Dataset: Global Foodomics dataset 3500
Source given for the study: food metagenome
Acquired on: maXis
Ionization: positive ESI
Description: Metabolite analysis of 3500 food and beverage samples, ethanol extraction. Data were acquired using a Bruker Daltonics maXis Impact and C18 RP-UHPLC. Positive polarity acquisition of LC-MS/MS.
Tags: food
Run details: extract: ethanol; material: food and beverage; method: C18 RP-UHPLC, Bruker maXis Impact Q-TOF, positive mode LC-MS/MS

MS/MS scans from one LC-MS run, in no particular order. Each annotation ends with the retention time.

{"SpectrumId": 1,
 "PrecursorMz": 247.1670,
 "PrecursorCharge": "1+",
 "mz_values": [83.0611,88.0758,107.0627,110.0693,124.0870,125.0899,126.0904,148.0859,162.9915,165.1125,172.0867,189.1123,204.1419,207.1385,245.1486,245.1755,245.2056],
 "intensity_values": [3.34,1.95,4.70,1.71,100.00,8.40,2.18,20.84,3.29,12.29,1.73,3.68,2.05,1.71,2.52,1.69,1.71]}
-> Composition C12H19N6+; not identified further. Another ion of the same compound would help confirm this. RT 13.2 min.
Fragment ions: 124.0870 C6H10N3+ | 165.1125 C8H13N4+ loss of C4H6N2

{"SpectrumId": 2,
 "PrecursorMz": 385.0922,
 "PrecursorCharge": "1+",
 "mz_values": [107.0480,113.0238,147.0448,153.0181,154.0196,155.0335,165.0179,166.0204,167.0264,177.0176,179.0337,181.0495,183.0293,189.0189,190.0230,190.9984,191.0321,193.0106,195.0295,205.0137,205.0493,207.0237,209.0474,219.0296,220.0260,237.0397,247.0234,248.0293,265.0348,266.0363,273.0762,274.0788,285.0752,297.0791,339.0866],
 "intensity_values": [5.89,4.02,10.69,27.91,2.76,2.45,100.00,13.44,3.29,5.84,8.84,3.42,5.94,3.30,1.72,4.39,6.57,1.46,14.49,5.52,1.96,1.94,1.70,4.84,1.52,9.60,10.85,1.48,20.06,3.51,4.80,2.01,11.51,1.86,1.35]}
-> Best ion formula, uncertain: C20H17O8+. RT 4.8 min.
Fragment ions: 113.0238 C5H5O3+ | 147.0448 C9H7O2+ | 153.0181 C7H5O4+ | 165.0179 C8H5O4+ | 177.0176 C9H5O4+ | 179.0337 C9H7O4+ | 183.0293 C8H7O5+ | 195.0295 C9H7O5+ | 219.0296 C11H7O5+ | 237.0397 C11H9O6+ | 247.0234 C12H7O6+ | 265.0348 C12H9O7+ | 273.0762 C15H13O5+ | 285.0752 C16H13O5+

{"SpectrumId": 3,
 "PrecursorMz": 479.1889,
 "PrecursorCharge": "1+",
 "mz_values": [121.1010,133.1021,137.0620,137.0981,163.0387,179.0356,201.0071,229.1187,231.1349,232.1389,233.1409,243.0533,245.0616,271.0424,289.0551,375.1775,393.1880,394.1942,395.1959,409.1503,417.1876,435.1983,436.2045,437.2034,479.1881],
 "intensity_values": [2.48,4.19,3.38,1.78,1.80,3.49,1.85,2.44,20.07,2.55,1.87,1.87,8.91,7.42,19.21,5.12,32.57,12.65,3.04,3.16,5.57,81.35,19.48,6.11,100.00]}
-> Likely formula C22H32O10 ([M+Na]+, ion C22H32NaO10+). RT 4.5 min.
Fragment ions: 133.1021 C10H13+ | 231.1349 C13H20NaO2+ | 271.0424 C9H12NaO8+ | 289.0551 C11H13O9+ | 375.1775 C19H28NaO6+ | 393.1880 C19H30NaO7+ loss of C3H2O3 | 417.1876 C21H30NaO7+ loss of CH2O3 | 435.1983 C21H32NaO8+ loss of CO2 | 479.1881 precursor
Ranked candidates for C22H32O10 [M+Na]+: CC1=CC(=O)CC(C)(C)C1C=CC(C)OC1OC(COC(=O)CC(=O)O)C(O)C(O)C1O (in silico): 0.19 | not listed: 0.81

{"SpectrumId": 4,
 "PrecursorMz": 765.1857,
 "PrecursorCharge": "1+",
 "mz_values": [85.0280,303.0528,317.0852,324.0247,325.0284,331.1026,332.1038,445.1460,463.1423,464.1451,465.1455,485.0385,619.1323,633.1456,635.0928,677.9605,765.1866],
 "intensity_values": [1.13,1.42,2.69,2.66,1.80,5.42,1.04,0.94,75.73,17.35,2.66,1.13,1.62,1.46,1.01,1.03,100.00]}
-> quercetin 3-(2G-xylosylrutinoside), CC1OC(OCC2OC(Oc3c(-c4ccc(O)c(O)c4)oc4cc(O)cc(O)c4c3=O)C(OC3OCC(O)C(O)C3O)C(O)C2O)C(O)C(O)C1O or a close isomer (C32H38O20, [M+Na]+). RT 3.8 min.
Fragment ions: 331.1026 C14H19O9+ | 765.1866 precursor
Ranked candidates for C32H38O20 [M+Na]+: quercetin 3-(2G-xylosylrutinoside), CC1OC(OCC2OC(Oc3c(-c4ccc(O)c(O)c4)oc4cc(O)cc(O)c4c3=O)C(OC3OCC(O)C(O)C3O)C(O)C2O)C(O)C(O)C1O: 0.08 | CC1OC(OCC2OC(Oc3c(-c4ccc(O)c(O)c4)oc4cc(O)cc(O)c4c3=O)C(OC3OCC(O)(CO)C3O)C(O)C2O)C(O)C(O)C1O: 0.07 | Helicianeoide B, CC1OC(Oc2c(-c3ccc(O)c(O)c3)oc3cc(O)cc(O)c3c2=O)C(OC2OC(COC3OCC(O)C(O)C3O)C(O)C(O)C2O)C(O)C1O: 0.04 | CC1OC(OCC2OC(Oc3c(-c4ccc(O)c(O)c4)oc4cc(O)cc(O)c4c3=O)C(O)C(OC3OCC(O)C(O)C3O)C2O)C(O)C(O)C1O: 0.03 | not listed: 0.78

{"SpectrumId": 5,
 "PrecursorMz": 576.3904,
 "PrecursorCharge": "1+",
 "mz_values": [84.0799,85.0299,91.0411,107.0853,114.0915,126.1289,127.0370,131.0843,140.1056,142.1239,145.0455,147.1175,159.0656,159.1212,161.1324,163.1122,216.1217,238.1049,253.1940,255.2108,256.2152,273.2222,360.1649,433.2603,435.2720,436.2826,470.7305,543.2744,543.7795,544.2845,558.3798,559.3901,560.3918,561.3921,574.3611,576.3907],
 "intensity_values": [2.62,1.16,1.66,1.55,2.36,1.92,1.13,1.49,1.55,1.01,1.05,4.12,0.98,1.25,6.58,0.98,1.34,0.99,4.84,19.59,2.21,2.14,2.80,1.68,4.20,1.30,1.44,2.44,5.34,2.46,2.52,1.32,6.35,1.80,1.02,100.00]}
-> Best ion formula, uncertain: C33H54NO7+. Class: Steroids and steroid derivatives. RT 4.6 min.
Fragment ions: 84.0799 C5H10N+ | 107.0853 C8H11+ | 114.0915 C6H12NO+ | 147.1175 C11H15+ | 159.0656 C7H11O4+ | 161.1324 C12H17+ | 163.1122 C11H15O+ | 253.1940 C19H25+ | 255.2108 C19H27+ | 273.2222 C19H29O+ | 433.2603 C25H37O6+ | 435.2720 C25H39O6+ | 558.3798 C33H52NO6+ loss of H2O | 576.3907 precursor

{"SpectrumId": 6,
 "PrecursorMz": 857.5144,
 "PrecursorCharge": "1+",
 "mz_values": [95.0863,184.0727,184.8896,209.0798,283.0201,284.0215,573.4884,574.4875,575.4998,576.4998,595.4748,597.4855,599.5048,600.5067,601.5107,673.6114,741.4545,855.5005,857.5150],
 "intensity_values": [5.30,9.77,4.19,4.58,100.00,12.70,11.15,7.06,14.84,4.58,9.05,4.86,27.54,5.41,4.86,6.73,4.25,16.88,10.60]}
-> Lipid PI 34:2 (C43H79O13P, [M+Na]+); chains and positions are not fixed. RT 9.8 min.
Fragment ions: 95.0863 C7H11+ | 573.4884 C37H65O4+ | 575.4998 C35H68NaO4+ | 599.5048 C39H67O4+ | 857.5150 precursor

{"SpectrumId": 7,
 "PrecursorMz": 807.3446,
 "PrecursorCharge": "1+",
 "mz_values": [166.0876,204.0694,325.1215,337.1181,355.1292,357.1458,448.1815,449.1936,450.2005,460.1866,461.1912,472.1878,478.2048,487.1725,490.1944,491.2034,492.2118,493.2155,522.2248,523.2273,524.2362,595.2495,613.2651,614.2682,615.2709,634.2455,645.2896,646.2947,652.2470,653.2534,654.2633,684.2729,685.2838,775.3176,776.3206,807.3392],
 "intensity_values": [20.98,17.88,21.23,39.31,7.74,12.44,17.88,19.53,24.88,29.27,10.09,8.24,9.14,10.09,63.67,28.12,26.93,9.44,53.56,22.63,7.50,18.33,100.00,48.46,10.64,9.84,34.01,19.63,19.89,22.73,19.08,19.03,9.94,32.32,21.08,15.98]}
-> Likely formula C41H50N4O13 ([M+H]+, ion C41H51N4O13+). RT 4.9 min.
Fragment ions: 325.1215 C23H17O2+ | 337.1181 C19H17N2O4+ | 355.1292 C19H19N2O5+ | 357.1458 C19H21N2O5+ | 448.1815 C19H30NO11+ | 449.1936 C22H29N2O8+ | 450.2005 C25H28N3O5+ | 460.1866 C26H26N3O5+ | 472.1878 C27H26N3O5+ | 487.1725 C24H27N2O9+ | 490.1944 C24H30N2O9+• | 491.2034 C24H31N2O9+ | 492.2118 C27H30N3O6+ | 634.2455 C38H36NO8+ | 646.2947 C32H44N3O11+ | 652.2470 C33H38N3O11+ | 654.2633 C33H40N3O11+ | 684.2729 C34H42N3O12+ | 775.3176 C40H47N4O12+ loss of CH4O | 807.3392 precursor
Ranked candidates for C41H50N4O13 [M+H]+: C=CC1=C(C)C(Cc2[nH]c(C3c4[nH]c(Cc5[nH]c(C=O)c(C)c5CCOC5OC(CO)C(O)C(O)C5O)c(C)c4C(=O)C3C(=O)OC)c(CCC(=O)O)c2C)NC1=O: 0.50 | not listed: 0.50

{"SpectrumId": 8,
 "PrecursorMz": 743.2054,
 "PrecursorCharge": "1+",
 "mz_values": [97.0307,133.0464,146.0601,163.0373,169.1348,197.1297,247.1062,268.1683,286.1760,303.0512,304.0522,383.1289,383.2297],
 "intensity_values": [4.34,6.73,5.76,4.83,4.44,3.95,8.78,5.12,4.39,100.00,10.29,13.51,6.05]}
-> Composition C32H39O20+; not identified further. Another ion of the same compound would help confirm this. RT 3.8 min.
Fragment ions: 303.0512 C15H11O7+ | 383.1289 C25H19O4+
